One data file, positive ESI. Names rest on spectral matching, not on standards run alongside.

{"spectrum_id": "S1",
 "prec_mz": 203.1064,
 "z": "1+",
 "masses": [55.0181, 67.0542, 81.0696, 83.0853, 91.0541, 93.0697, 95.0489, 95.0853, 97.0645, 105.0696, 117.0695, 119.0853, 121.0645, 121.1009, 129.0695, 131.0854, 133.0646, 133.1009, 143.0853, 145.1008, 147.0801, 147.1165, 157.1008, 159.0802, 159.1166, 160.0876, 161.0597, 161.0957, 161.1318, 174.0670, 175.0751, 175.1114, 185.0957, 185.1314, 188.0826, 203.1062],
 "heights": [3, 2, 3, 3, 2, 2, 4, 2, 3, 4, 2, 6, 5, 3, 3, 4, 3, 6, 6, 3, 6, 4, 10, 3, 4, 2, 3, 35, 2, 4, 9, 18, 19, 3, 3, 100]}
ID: The ion is C13H15O2+. RT = 551 s.
Peaks: 55.0181: C3H3O+ | 67.0542: C5H7+ | 81.0696: C6H9+ | 83.0853: C6H11+ | 91.0541: C7H7+ | 93.0697: C7H9+ | 95.0489: C6H7O+ | 95.0853: C7H11+ | 97.0645: C6H9O+ | 105.0696: C8H9+ (C5H6O2 lost) | 117.0695: C9H9+ (C4H6O2 lost) | 119.0853: C9H11+ (C4H4O2 lost) | 121.0645: C8H9O+ (C5H6O lost) | 121.1009: C9H13+ (C4H2O2 lost) | 129.0695: C10H9+ (C3H6O2 lost) | 131.0854: C10H11+ (C3H4O2 lost) | 133.0646: C9H9O+ (C4H6O lost) | 133.1009: C10H13+ (C3H2O2 lost) | 143.0853: C11H11+ (C2H4O2 lost) | 145.1008: C11H13+ (C2H2O2 lost) | 147.0801: C10H11O+ (C3H4O lost) | 147.1165: C11H15+ (C2O2 lost) | 157.1008: C12H13+ (CH2O2 lost) | 159.0802: C11H11O+ (C2H4O lost) | 159.1166: C12H15+ (CO2 lost) | 161.0597: C10H9O2+ (C3H6 lost) | 161.0957: C11H13O+ (C2H2O lost) | 174.0670: C11H10O2+• | 175.0751: C11H11O2+ (C2H4 lost) | 175.1114: C12H15O+ (CO lost) | 185.0957: C13H13O+ (H2O lost) | 203.1062: C13H15O2+ precursor

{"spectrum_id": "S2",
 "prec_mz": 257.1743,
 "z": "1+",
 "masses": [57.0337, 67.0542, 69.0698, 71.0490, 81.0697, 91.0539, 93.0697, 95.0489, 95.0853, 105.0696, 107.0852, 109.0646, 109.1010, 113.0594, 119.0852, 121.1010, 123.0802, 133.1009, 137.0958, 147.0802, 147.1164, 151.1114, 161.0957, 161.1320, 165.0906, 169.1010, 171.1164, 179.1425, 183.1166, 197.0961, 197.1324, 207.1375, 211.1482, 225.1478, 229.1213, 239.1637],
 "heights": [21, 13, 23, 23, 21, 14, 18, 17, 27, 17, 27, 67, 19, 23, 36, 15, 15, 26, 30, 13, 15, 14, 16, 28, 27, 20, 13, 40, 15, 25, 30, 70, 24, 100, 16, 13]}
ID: The ion is C14H25O4+. RT = 545 s.
Peaks: 57.0337: C3H5O+ | 67.0542: C5H7+ | 69.0698: C5H9+ | 71.0490: C4H7O+ | 81.0697: C6H9+ | 91.0539: C7H7+ | 93.0697: C7H9+ | 95.0489: C6H7O+ | 95.0853: C7H11+ | 105.0696: C8H9+ | 107.0852: C8H11+ | 109.0646: C7H9O+ | 109.1010: C8H13+ | 113.0594: C6H9O2+ | 119.0852: C9H11+ | 121.1010: C9H13+ | 123.0802: C8H11O+ | 133.1009: C10H13+ | 137.0958: C9H13O+ | 147.1164: C11H15+ | 151.1114: C10H15O+ | 161.0957: C11H13O+ (C3H12O3 lost) | 161.1320: C12H17+ (C2H8O4 lost) | 169.1010: C13H13+ (CH12O4 lost) | 171.1164: C13H15+ (CH10O4 lost) | 179.1425: C12H19O+ (C2H6O3 lost) | 207.1375: C13H19O2+ (CH6O2 lost) | 225.1478: C13H21O3+ (CH4O lost) | 239.1637: C14H23O3+ (H2O lost)

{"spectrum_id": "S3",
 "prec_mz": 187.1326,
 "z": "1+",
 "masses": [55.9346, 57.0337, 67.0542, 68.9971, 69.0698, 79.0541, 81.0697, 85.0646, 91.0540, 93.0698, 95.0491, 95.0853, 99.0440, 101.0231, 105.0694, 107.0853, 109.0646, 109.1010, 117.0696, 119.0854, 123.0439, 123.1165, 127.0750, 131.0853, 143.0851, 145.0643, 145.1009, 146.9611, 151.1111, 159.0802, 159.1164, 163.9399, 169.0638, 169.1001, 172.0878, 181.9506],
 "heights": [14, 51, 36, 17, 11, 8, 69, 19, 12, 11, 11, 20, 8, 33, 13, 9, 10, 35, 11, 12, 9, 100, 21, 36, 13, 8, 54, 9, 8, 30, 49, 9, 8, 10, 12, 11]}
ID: The ion is C10H19O3+. May be an in-source fragment. RT = 545 s.
Peaks: 57.0337: C3H5O+ | 67.0542: C5H7+ | 68.9971: C3HO2+ | 69.0698: C5H9+ | 79.0541: C6H7+ | 81.0697: C6H9+ | 85.0646: C5H9O+ | 91.0540: C7H7+ (C3H12O3 lost) | 93.0698: C7H9+ (C3H10O3 lost) | 95.0491: C6H7O+ (C4H12O2 lost) | 95.0853: C7H11+ (C3H8O3 lost) | 99.0440: C5H7O2+ (C5H12O lost) | 101.0231: C4H5O3+ (C6H14 lost) | 105.0694: C8H9+ (C2H10O3 lost) | 107.0853: C8H11+ (C2H8O3 lost) | 109.0646: C7H9O+ (C3H10O2 lost) | 109.1010: C8H13+ (C2H6O3 lost) | 117.0696: C9H9+ (CH10O3 lost) | 119.0854: C9H11+ (CH8O3 lost) | 123.1165: C9H15+ (CH2O2 + H2O lost) | 127.0750: C7H11O2+ (C3H8O lost) | 151.1111: C10H15O+ (2 H2O lost)

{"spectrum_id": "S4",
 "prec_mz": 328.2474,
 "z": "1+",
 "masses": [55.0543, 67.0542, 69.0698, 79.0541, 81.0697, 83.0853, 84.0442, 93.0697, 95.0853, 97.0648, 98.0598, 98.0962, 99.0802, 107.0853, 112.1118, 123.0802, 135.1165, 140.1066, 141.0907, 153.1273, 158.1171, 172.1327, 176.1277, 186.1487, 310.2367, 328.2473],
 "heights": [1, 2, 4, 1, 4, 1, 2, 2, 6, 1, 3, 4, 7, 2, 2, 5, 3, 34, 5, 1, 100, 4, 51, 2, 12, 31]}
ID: C18H33NO4, [M+H]+: CC(C)CC1NC(=O)CCCCCCCC(C)OC(=O)CC1O or an isomer (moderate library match). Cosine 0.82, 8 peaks. RT = 543 s.
Peaks: 107.0853: C8H11+ | 112.1118: C7H14N+ | 123.0802: C8H11O+ | 135.1165: C10H15+ | 140.1066: C8H14NO+ | 158.1171: C8H16NO2+ | 176.1277: C8H18NO3+ | 310.2367: C18H32NO3+ (H2O lost) | 328.2473: C18H34NO4+ precursor

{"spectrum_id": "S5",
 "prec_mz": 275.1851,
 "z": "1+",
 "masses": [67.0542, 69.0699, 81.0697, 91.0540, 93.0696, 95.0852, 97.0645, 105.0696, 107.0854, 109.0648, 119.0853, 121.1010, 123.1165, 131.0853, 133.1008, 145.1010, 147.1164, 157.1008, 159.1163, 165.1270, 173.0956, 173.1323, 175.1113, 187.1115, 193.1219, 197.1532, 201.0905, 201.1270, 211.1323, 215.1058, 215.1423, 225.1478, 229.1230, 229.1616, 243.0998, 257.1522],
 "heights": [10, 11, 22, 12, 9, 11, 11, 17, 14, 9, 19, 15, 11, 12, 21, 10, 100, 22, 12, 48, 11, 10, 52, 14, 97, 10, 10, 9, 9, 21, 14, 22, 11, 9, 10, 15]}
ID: C14H27O5+; most likely C14H26O5 as [M+H]+. No structure assigned. Likely class: Fatty Acyls. RT = 549 s.
Peaks: 67.0542: C5H7+ | 69.0699: C5H9+ | 81.0697: C6H9+ | 91.0540: C7H7+ | 93.0696: C7H9+ | 95.0852: C7H11+ | 97.0645: C6H9O+ | 105.0696: C8H9+ | 107.0854: C8H11+ | 109.0648: C7H9O+ | 119.0853: C9H11+ | 121.1010: C9H13+ | 123.1165: C9H15+ | 131.0853: C10H11+ | 133.1008: C10H13+ | 145.1010: C11H13+ | 147.1164: C11H15+ | 157.1008: C12H13+ | 159.1163: C12H15+ | 165.1270: C11H17O+ | 173.0956: C12H13O+ | 173.1323: C13H17+ | 175.1113: C12H15O+ | 187.1115: C13H15O+ (CH12O4 lost) | 193.1219: C12H17O2+ (C2H10O3 lost) | 197.1532: C12H21O2+ (C2H6O3 lost) | 211.1323: C12H19O3+ (C2H8O2 lost) | 225.1478: C13H21O3+ (CH6O2 lost)

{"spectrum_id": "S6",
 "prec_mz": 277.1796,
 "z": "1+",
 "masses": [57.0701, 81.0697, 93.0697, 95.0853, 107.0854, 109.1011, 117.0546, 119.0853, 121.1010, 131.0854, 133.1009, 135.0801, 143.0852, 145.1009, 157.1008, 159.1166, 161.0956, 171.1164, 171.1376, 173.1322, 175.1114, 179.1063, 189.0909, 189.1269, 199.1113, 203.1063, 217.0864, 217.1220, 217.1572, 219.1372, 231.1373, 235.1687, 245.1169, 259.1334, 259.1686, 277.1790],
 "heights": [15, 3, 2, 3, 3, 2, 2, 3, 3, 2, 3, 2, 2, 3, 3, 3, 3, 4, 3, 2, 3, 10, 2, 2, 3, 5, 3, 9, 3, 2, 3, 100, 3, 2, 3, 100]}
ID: The ion is C17H25O3+. RT = 549 s.
Peaks: 57.0701: C4H9+ | 179.1063: C11H15O2+ (C6H10O lost) | 203.1063: C13H15O2+ (C4H10O lost) | 217.1220: C14H17O2+ (C3H8O lost) | 235.1687: C15H23O2+ (C2H2O lost) | 277.1790: C17H25O3+ precursor

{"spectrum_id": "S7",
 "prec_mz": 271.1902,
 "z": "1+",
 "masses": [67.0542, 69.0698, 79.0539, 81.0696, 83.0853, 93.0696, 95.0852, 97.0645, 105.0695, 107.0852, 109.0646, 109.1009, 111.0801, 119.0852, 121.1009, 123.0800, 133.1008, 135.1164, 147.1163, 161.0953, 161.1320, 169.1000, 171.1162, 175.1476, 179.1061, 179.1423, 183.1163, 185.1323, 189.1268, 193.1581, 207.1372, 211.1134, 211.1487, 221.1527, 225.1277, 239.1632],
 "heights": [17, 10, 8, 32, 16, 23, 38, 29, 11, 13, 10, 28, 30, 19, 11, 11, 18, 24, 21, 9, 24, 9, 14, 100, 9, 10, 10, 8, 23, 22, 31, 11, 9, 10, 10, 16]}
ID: C15H27O4+; most likely C15H26O4 as [M+H]+. No structure assigned. RT = 541 s.
Peaks: 67.0542: C5H7+ | 69.0698: C5H9+ | 79.0539: C6H7+ | 81.0696: C6H9+ | 83.0853: C6H11+ | 93.0696: C7H9+ | 95.0852: C7H11+ | 97.0645: C6H9O+ | 105.0695: C8H9+ | 107.0852: C8H11+ | 109.0646: C7H9O+ | 109.1009: C8H13+ | 111.0801: C7H11O+ | 119.0852: C9H11+ | 121.1009: C9H13+ | 123.0800: C8H11O+ | 133.1008: C10H13+ | 135.1164: C10H15+ | 147.1163: C11H15+ | 161.1320: C12H17+ | 169.1000: C13H13+ | 171.1162: C13H15+ | 175.1476: C13H19+ (C2H8O4 lost) | 179.1423: C12H19O+ (C3H8O3 lost) | 183.1163: C14H15+ (CH12O4 lost) | 185.1323: C14H17+ (CH10O4 lost) | 189.1268: C13H17O+ (C2H10O3 lost) | 193.1581: C13H21O+ (C2H6O3 lost) | 207.1372: C13H19O2+ (C2H8O2 lost) | 221.1527: C14H21O2+ (CH6O2 lost) | 239.1632: C14H23O3+ (CH4O lost)

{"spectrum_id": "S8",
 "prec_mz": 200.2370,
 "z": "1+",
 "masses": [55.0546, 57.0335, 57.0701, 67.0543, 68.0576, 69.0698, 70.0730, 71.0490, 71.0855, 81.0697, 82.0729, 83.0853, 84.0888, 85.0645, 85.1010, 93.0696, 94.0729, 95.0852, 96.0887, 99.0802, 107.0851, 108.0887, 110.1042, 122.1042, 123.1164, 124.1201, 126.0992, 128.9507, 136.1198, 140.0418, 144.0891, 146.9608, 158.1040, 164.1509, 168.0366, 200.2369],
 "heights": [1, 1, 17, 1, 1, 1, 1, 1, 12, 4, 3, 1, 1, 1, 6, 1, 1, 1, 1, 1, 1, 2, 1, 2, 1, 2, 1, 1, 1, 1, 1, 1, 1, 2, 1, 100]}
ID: The ion is C13H30N+. Likely class: Organonitrogen compounds. RT = 545 s.
Peaks: 55.0546: C4H7+ | 57.0701: C4H9+ | 69.0698: C5H9+ | 71.0855: C5H11+ | 83.0853: C6H11+ | 85.1010: C6H13+ | 200.2369: C13H30N+ precursor

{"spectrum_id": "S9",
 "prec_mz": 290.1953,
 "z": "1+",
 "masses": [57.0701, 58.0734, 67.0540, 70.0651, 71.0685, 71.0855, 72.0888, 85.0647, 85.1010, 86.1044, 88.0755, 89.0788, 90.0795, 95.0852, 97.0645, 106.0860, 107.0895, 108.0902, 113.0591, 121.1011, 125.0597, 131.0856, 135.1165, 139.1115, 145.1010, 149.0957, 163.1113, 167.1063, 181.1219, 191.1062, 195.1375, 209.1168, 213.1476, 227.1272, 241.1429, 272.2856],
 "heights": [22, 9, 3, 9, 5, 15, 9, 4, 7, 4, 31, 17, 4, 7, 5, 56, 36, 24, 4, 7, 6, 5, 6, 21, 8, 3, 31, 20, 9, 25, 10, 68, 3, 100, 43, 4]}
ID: The ion is C14H28NO5+. RT = 544 s.
Peaks: 57.0701: C4H9+ | 71.0855: C5H11+ | 85.0647: C5H9O+ | 85.1010: C6H13+ | 95.0852: C7H11+ | 97.0645: C6H9O+ | 113.0591: C6H9O2+ | 121.1011: C9H13+ | 125.0597: C7H9O2+ | 131.0856: C10H11+ | 135.1165: C10H15+ | 139.1115: C9H15O+ | 145.1010: C11H13+ | 163.1113: C11H15O+ | 181.1219: C11H17O2+ | 191.1062: C12H15O2+ (C2H13NO3 lost) | 195.1375: C12H19O2+ (C2H9NO3 lost) | 209.1168: C12H17O3+ (C2H11NO2 lost) | 227.1272: C12H19O4+ (C2H9NO lost) | 241.1429: C13H21O4+ (CH7NO lost)

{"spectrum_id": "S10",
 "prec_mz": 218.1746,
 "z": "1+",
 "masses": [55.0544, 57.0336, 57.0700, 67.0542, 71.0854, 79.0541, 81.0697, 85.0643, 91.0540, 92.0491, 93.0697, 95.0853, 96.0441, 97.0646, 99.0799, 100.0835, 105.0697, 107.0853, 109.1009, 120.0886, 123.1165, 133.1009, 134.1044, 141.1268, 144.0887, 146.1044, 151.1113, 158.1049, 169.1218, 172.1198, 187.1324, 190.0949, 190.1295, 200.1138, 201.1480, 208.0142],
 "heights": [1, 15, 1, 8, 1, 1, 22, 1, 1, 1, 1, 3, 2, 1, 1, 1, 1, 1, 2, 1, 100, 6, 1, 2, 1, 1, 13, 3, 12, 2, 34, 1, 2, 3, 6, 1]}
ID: The ion is C11H24NO3+. Likely class: Fatty Acyls. RT = 544 s.
Peaks: 57.0336: C3H5O+ | 67.0542: C5H7+ | 81.0697: C6H9+ | 123.1165: C9H15+ (C2H9NO3 lost) | 133.1009: C10H13+ (CH11NO3 lost) | 151.1113: C10H15O+ (CH9NO2 lost) | 169.1218: C10H17O2+ (CH7NO lost) | 187.1324: C10H19O3+ (CH5N lost) | 201.1480: C11H21O3+ (NH3 lost)

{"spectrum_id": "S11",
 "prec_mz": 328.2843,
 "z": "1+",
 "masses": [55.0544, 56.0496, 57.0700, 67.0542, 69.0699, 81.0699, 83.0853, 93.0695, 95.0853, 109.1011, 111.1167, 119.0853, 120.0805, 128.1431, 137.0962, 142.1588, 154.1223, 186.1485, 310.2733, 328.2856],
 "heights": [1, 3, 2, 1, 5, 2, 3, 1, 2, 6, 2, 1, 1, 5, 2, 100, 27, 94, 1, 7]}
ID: Best ion formula, uncertain: C19H38NO3+. RT = 538 s.
Peaks: 69.0699: C5H9+ | 109.1011: C8H13+ | 128.1431: C8H18N+ | 142.1588: C9H20N+ | 154.1223: C9H16NO+ | 186.1485: C10H20NO2+ | 328.2856: C19H38NO3+ precursor

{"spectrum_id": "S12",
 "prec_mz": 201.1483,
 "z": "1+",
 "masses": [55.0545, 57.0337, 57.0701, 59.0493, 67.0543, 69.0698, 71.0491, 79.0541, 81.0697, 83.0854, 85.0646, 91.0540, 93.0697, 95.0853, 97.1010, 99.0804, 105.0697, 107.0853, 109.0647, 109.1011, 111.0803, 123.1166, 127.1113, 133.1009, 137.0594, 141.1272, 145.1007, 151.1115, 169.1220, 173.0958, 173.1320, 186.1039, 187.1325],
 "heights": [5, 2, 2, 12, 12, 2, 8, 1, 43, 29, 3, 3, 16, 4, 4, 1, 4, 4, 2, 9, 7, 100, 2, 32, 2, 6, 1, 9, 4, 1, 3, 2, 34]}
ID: The ion is C11H21O3+. Likely class: Fatty Acyls. RT = 534 s.
Peaks: 55.0545: C4H7+ | 59.0493: C3H7O+ | 67.0543: C5H7+ | 71.0491: C4H7O+ | 81.0697: C6H9+ | 83.0854: C6H11+ | 93.0697: C7H9+ | 97.1010: C7H13+ | 107.0853: C8H11+ (C3H10O3 lost) | 109.1011: C8H13+ (C3H8O3 lost) | 111.0803: C7H11O+ (C4H10O2 lost) | 123.1166: C9H15+ (C2H6O3 lost) | 133.1009: C10H13+ (CH8O3 lost) | 141.1272: C9H17O+ (C2H4O2 lost) | 151.1115: C10H15O+ (CH6O2 lost) | 169.1220: C10H17O2+ (CH4O lost) | 187.1325: C10H19O3+ (CH2 lost)

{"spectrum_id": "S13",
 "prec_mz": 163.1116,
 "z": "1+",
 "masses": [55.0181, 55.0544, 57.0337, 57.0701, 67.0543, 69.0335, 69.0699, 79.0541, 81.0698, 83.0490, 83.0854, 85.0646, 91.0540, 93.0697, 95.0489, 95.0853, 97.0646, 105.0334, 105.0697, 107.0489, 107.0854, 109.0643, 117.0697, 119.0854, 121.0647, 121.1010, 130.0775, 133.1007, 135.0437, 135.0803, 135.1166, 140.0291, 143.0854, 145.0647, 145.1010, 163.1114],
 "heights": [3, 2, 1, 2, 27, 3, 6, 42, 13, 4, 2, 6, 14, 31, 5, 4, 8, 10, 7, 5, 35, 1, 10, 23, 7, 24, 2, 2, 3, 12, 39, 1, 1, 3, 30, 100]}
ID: The ion is C11H15O+. RT = 534 s.
Peaks: 55.0181: C3H3O+ | 55.0544: C4H7+ | 57.0701: C4H9+ | 67.0543: C5H7+ (C6H8O lost) | 69.0335: C4H5O+ (C7H10 lost) | 69.0699: C5H9+ (C6H6O lost) | 79.0541: C6H7+ (C5H8O lost) | 81.0698: C6H9+ (C5H6O lost) | 83.0490: C5H7O+ (C6H8 lost) | 85.0646: C5H9O+ (C6H6 lost) | 91.0540: C7H7+ (C4H8O lost) | 93.0697: C7H9+ (C4H6O lost) | 95.0489: C6H7O+ (C5H8 lost) | 95.0853: C7H11+ (C4H4O lost) | 97.0646: C6H9O+ (C5H6 lost) | 105.0334: C7H5O+ (C4H10 lost) | 105.0697: C8H9+ (C3H6O lost) | 107.0489: C7H7O+ (C4H8 lost) | 107.0854: C8H11+ (C3H4O lost) | 117.0697: C9H9+ (C2H6O lost) | 119.0854: C9H11+ (C2H4O lost) | 121.0647: C8H9O+ (C3H6 lost) | 121.1010: C9H13+ (C2H2O lost) | 135.0803: C9H11O+ (C2H4 lost) | 135.1166: C10H15+ (CO lost) | 145.1010: C11H13+ (H2O lost) | 163.1114: C11H15O+ precursor

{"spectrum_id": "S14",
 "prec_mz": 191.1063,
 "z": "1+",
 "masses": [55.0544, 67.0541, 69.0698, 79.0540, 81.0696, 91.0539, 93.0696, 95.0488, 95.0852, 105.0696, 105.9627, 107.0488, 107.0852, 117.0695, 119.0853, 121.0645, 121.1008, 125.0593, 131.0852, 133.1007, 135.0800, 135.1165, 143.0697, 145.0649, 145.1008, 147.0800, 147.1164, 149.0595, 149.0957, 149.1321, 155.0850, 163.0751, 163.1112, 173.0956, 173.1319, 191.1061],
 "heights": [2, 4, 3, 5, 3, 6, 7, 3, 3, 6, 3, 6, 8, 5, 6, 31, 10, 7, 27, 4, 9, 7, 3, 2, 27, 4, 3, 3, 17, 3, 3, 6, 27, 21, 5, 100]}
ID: The ion is C12H15O2+. RT = 546 s.
Peaks: 55.0544: C4H7+ | 67.0541: C5H7+ | 69.0698: C5H9+ | 79.0540: C6H7+ | 81.0696: C6H9+ | 91.0539: C7H7+ | 93.0696: C7H9+ (C5H6O2 lost) | 95.0488: C6H7O+ (C6H8O lost) | 95.0852: C7H11+ (C5H4O2 lost) | 105.0696: C8H9+ (C4H6O2 lost) | 107.0488: C7H7O+ (C5H8O lost) | 107.0852: C8H11+ (C4H4O2 lost) | 117.0695: C9H9+ (C3H6O2 lost) | 119.0853: C9H11+ (C3H4O2 lost) | 121.0645: C8H9O+ (C4H6O lost) | 121.1008: C9H13+ (C3H2O2 lost) | 125.0593: C7H9O2+ (C5H6 lost) | 131.0852: C10H11+ (C2H4O2 lost) | 133.1007: C10H13+ (C2H2O2 lost) | 135.0800: C9H11O+ (C3H4O lost) | 135.1165: C10H15+ (C2O2 lost) | 145.0649: C10H9O+ (C2H6O lost) | 145.1008: C11H13+ (CH2O2 lost) | 147.0800: C10H11O+ (C2H4O lost) | 147.1164: C11H15+ (CO2 lost) | 149.0595: C9H9O2+ (C3H6 lost) | 149.0957: C10H13O+ (C2H2O lost) | 155.0850: C12H11+ (2 H2O lost) | 163.0751: C10H11O2+ (C2H4 lost) | 163.1112: C11H15O+ (CO lost) | 173.0956: C12H13O+ (H2O lost) | 191.1061: C12H15O2+ precursor

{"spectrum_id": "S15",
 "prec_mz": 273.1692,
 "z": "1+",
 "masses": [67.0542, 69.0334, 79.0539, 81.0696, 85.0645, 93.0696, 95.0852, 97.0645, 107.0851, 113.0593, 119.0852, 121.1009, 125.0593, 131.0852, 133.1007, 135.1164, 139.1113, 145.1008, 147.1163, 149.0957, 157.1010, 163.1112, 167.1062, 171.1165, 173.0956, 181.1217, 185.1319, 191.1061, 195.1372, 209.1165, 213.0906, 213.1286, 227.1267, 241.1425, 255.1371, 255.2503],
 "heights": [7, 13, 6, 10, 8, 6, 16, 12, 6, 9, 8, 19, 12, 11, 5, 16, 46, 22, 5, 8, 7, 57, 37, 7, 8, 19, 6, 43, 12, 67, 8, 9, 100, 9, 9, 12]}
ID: C14H25O5+; most likely C14H24O5 as [M+H]+. No structure assigned. RT = 544 s.
Peaks: 67.0542: C5H7+ | 69.0334: C4H5O+ | 79.0539: C6H7+ | 81.0696: C6H9+ | 85.0645: C5H9O+ | 93.0696: C7H9+ | 95.0852: C7H11+ | 97.0645: C6H9O+ | 107.0851: C8H11+ | 113.0593: C6H9O2+ | 119.0852: C9H11+ | 121.1009: C9H13+ | 125.0593: C7H9O2+ | 131.0852: C10H11+ | 133.1007: C10H13+ | 135.1164: C10H15+ | 139.1113: C9H15O+ | 145.1008: C11H13+ | 147.1163: C11H15+ | 149.0957: C10H13O+ | 157.1010: C12H13+ | 163.1112: C11H15O+ | 167.1062: C10H15O2+ | 171.1165: C13H15+ | 173.0956: C12H13O+ | 181.1217: C11H17O2+ (C3H8O3 lost) | 191.1061: C12H15O2+ (C2H10O3 lost) | 195.1372: C12H19O2+ (C2H6O3 lost) | 209.1165: C12H17O3+ (C2H8O2 lost) | 227.1267: C12H19O4+ (C2H6O lost) | 241.1425: C13H21O4+ (CH4O lost)

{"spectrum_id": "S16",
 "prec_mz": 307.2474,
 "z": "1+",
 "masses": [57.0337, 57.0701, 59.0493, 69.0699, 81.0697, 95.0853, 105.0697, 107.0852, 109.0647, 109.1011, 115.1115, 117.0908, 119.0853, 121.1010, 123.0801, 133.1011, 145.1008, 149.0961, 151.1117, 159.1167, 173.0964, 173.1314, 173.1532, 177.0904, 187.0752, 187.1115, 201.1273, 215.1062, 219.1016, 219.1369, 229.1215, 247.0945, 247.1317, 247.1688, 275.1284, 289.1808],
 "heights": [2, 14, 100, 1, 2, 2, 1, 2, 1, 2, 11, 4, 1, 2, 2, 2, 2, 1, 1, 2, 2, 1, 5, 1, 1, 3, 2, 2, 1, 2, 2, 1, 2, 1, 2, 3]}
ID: C16H35O5+; most likely C16H34O5 as [M+H]+. No structure assigned. Likely class: Organooxygen compounds. RT = 550 s.
Possible structures for C16H34O5 [M+H]+ (probability): CCCCOCC(C)OCC(C)OCC(C)OCC(C)O (0.30) | 3-[3-[3-(3-butoxypropoxy)propoxy]propoxy]propan-1-ol, CCCCOCCCOCCCOCCCOCCCO (0.24) | 2-[2-[2-(2-butoxypropoxy)propoxy]propoxy]propan-1-ol, CCCCOC(C)COC(C)COC(C)COC(C)CO (0.05) | something else (0.41)
Peaks: 57.0701: C4H9+ | 59.0493: C3H7O+ | 115.1115: C7H15O+ | 117.0908: C6H13O2+ | 173.1532: C10H21O2+

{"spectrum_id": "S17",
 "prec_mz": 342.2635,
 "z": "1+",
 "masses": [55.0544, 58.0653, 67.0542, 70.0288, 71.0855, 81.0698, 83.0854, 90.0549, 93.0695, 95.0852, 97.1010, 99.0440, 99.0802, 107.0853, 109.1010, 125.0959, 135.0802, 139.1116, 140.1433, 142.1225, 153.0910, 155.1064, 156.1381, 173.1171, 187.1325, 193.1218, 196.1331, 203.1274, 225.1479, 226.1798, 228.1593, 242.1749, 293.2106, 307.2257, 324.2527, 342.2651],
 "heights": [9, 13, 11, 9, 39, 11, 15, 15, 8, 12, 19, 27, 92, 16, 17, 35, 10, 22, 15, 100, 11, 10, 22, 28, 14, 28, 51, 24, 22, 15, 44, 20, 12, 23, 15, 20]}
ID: Best ion formula, uncertain: C19H36NO4+. RT = 536 s.
Peaks: 55.0544: C4H7+ | 58.0653: C3H8N+ | 67.0542: C5H7+ | 70.0288: C3H4NO+ | 71.0855: C5H11+ | 81.0698: C6H9+ | 83.0854: C6H11+ | 90.0549: C3H8NO2+ | 93.0695: C7H9+ | 95.0852: C7H11+ | 97.1010: C7H13+ | 99.0440: C5H7O2+ | 99.0802: C6H11O+ | 107.0853: C8H11+ | 109.1010: C8H13+ | 125.0959: C8H13O+ | 135.0802: C9H11O+ | 139.1116: C9H15O+ | 140.1433: C9H18N+ | 142.1225: C8H16NO+ | 153.0910: C9H13O2+ | 155.1064: C9H15O2+ | 156.1381: C9H18NO+ | 173.1171: C9H17O3+ | 187.1325: C10H19O3+ | 196.1331: C11H18NO2+ | 203.1274: C10H19O4+ | 225.1479: C13H21O3+ | 226.1798: C13H24NO2+ | 228.1593: C12H22NO3+ | 242.1749: C13H24NO3+ | 293.2106: C18H29O3+ (CH7NO lost) | 307.2257: C19H31O3+ (H2O + NH3 lost) | 324.2527: C19H34NO3+ (H2O lost) | 342.2651: C19H36NO4+ precursor

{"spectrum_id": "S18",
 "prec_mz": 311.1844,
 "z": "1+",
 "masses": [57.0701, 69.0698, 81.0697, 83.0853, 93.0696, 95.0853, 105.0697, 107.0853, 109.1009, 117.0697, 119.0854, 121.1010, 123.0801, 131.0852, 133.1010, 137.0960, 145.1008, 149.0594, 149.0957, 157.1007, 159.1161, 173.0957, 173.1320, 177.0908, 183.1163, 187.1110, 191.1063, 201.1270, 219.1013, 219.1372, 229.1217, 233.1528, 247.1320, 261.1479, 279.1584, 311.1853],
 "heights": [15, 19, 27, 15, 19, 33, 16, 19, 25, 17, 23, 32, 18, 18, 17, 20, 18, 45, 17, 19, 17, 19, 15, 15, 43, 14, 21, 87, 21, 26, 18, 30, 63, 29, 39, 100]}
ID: C17H27O5+; most likely C17H26O5 as [M+H]+. No structure assigned. RT = 550 s.
Peaks: 57.0701: C4H9+ | 69.0698: C5H9+ | 81.0697: C6H9+ | 83.0853: C6H11+ | 93.0696: C7H9+ | 95.0853: C7H11+ | 105.0697: C8H9+ | 107.0853: C8H11+ | 109.1009: C8H13+ | 117.0697: C9H9+ | 119.0854: C9H11+ | 121.1010: C9H13+ | 123.0801: C8H11O+ | 131.0852: C10H11+ | 133.1010: C10H13+ | 137.0960: C9H13O+ | 145.1008: C11H13+ | 149.0594: C9H9O2+ | 149.0957: C10H13O+ | 157.1007: C12H13+ | 159.1161: C12H15+ | 173.1320: C13H17+ | 177.0908: C11H13O2+ | 183.1163: C14H15+ | 191.1063: C12H15O2+ | 201.1270: C14H17O+ | 219.1372: C14H19O2+ (C3H8O3 lost) | 229.1217: C15H17O2+ (C2H10O3 lost) | 233.1528: C15H21O2+ (C2H6O3 lost) | 247.1320: C15H19O3+ (C2H8O2 lost) | 261.1479: C16H21O3+ (CH6O2 lost) | 279.1584: C16H23O4+ (CH4O lost) | 311.1853: C17H27O5+ precursor

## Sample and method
Source given for the study: environmental samples
Preparation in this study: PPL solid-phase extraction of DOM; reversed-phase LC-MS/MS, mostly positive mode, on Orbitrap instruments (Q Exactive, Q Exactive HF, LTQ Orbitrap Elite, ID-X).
Material: algae extract 15% in marine DOM
Method: laboratory 16
Extract: PPL solid-phase extraction
Title: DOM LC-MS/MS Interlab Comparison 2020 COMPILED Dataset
